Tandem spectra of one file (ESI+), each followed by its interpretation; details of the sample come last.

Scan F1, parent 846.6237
strong (>30%): 184.074 661.613 [C43H81O4+] 662.617 [C39H85NO4P+]
medium (5-30%): 97.102 [C7H13+] 111.117 [C8H15+] 133.084 184.112 [C13H14N+] 185.077 238.926 249.019 249.264 265.251 [C18H33O+] 338.276 339.295 339.935 341.303 [C21H41O3+] 351.190 [C16H32O6P+] 351.254 352.290 358.291 [C20H40NO4+] 399.368 410.375 [C29H48N+] 466.335 472.187 481.284 510.694 555.023 589.518 [C38H69O4+] 596.634 [C39H82NO2+] 607.565 [C39H75O4+] 659.589 660.594 [C42H78NO4+] 663.619 663.700 664.634 843.739
What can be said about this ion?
Level 3: PS 40:1 | C46H88NO10P | [M+H]+. Eluted at 12.0 min.

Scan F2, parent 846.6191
strong (>30%): 184.072 661.608 662.612
medium (5-30%): 95.084 [C7H11+] 109.098 121.100 [C9H13+] 124.998 125.129 163.146 [C12H19+] 185.077 186.078 204.089 252.265 265.256 311.231 340.291 349.033 352.145 353.287 398.833 446.132 475.201 478.172 507.286 561.293 591.528 592.563 [C38H74NO3+] 600.559 606.556 [C35H77NO4P+] 609.354 632.270 659.592 660.289 665.945 703.651 792.999
Annotation?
Level 3: PS 40:1 | C46H88NO10P | [M+H]+. Eluted at 12.0 min.

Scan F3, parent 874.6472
strong (>30%): 184.073 689.642 [C45H85O4+] 690.643
medium (5-30%): 95.084 111.114 123.114 149.136 150.135 151.150 155.008 163.149 [C12H19+] 177.169 191.172 247.240 [C18H31+] 265.252 [C18H33O+] 339.292 352.281 [C21H38NO3+] 353.294 365.120 425.403 611.637 687.619 688.634 [C41H87NO4P+] 691.578 [C43H80O4P+] 691.644 692.650 872.700
weak (<5%): 95.049 [C6H7O+] 109.098 121.101 [C9H13+] 127.145 155.178 [C11H23+] 266.270 370.280 406.410 505.352
Annotation?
Fragments are those of a phosphatidylserine. Mass fits PS 42:1, C48H92NO10P, as [M+H]+. Eluted at 12.2 min.

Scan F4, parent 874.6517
strong (>30%): 689.644 [C45H85O4+] 690.645
medium (5-30%): 97.101 [C7H13+] 111.122 123.121 125.141 151.149 [C11H19+] 155.182 158.964 167.149 180.086 [C6H14NO5+] 227.167 236.913 255.232 [C16H31O2+] 326.346 339.297 340.282 [C20H38NO3+] 351.369 353.293 387.816 425.404 426.403 447.288 506.414 509.945 528.666 530.757 546.743 560.941 687.624 688.155 690.760 691.642 694.212
weak (<5%): 109.100 [C8H13+] 160.945
What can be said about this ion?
Lipid: PS 42:1 (C48H92NO10P, [M+H]+). Eluted at 16.4 min.

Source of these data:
Mass spectrometer: maXis
Run type: blank
Method: organic extract, maXis
Data set: Human dataset
